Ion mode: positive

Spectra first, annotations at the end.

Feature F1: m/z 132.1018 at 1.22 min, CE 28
85.0762 57
86.0602 19 C4H8NO+ (C2H6O lost)
86.0966 100 C5H12N+ (CH2O2 lost)
90.0550 35 C3H8NO2+ (C3H6 lost)
Feature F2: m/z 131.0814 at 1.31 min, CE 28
72.0811 31 C4H10N+ (CHNO2 lost)
85.0762 85 C4H9N2+ (CH2O2 lost)
86.0602 21 C4H8NO+ (CH3NO lost)
90.0551 45 C3H8NO2+ (C2H3N lost)
97.0077 32
114.0548 29 C5H8NO2+ (NH3 lost)
131.0812 100 C5H11N2O2+ precursor
Feature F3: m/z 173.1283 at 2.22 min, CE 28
70.0654 22 C4H8N+
72.0810 39 C4H10N+
84.9598 20
86.0602 34 C4H8NO+ (C4H9NO lost)
87.0442 75 C4H7O2+ (C4H10N2 lost)
96.0809 20 C6H10N+ (C2H7NO2 lost)
109.1011 25
112.0757 33 C6H10NO+ (C2H7NO lost)
113.1073 44 C6H13N2+ (C2H4O2 lost)
114.0912 49 C6H12NO+ (C2H5NO lost)
115.0753 55 C6H11O2+ (C2H6N2 lost)
130.0860 48 C6H12NO2+ (C2H5N lost)
156.1015 28 C8H14NO2+ (NH3 lost)
173.1282 100 C8H17N2O2+ precursor
Feature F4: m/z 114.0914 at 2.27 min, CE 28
55.0546 10 C4H7+ (C2H5NO lost)
58.0655 3 C3H8N+ (C3H4O lost)
69.0702 5 C5H9+ (CH3NO lost)
70.0654 11 C4H8N+ (C2H4O lost)
72.0810 8 C4H10N+ (C2H2O lost)
72.9373 5
73.0650 3 C4H9O+ (C2H3N lost)
79.0545 6 C6H7+ (H2O + NH3 lost)
86.0602 9 C4H8NO+ (C2H4 lost)
87.0441 3
90.9476 3
96.0808 7 C6H10N+ (H2O lost)
114.0913 100 C6H12NO+ precursor
Feature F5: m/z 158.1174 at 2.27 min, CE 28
55.0546 19 C4H7+
70.0654 19 C4H8N+ (C4H8O2 lost)
87.0443 27 C4H7O2+ (C4H9N lost)
98.0965 100 C6H12N+ (C2H4O2 lost)
99.0804 16 C6H11O+ (C2H5NO lost)
112.0756 20 C6H10NO+ (C2H6O lost)
115.0753 51 C6H11O2+ (C2H5N lost)
158.1173 38 C8H16NO2+ precursor

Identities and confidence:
F1 (132.1018): Ion C6H14NO2+, likely [M+H]+ of C6H13NO2; structure open. Likely class: Carboxylic acids and derivatives.
Possible structures for C6H13NO2 [M+H]+ (probability): 12% 2-(propylamino)propanoic acid, CCCNC(C)C(=O)O; 3% Leucine, CC(C)CC(N)C(=O)O; 3% Isoleucine, CCC(C)C(N)C(=O)O; 82% something else
F2 (131.0814): Composition C5H11N2O2+; not identified further. Likely class: Carboxylic acids and derivatives.
F3 (173.1283): Composition C8H17N2O2+; not identified further.
F4 (114.0914): Composition C6H12NO+; not identified further. Co-elutes with F3, which gives this ion as a fragment: possibly formed in the source.
F5 (158.1174): Composition C8H16NO2+; not identified further.
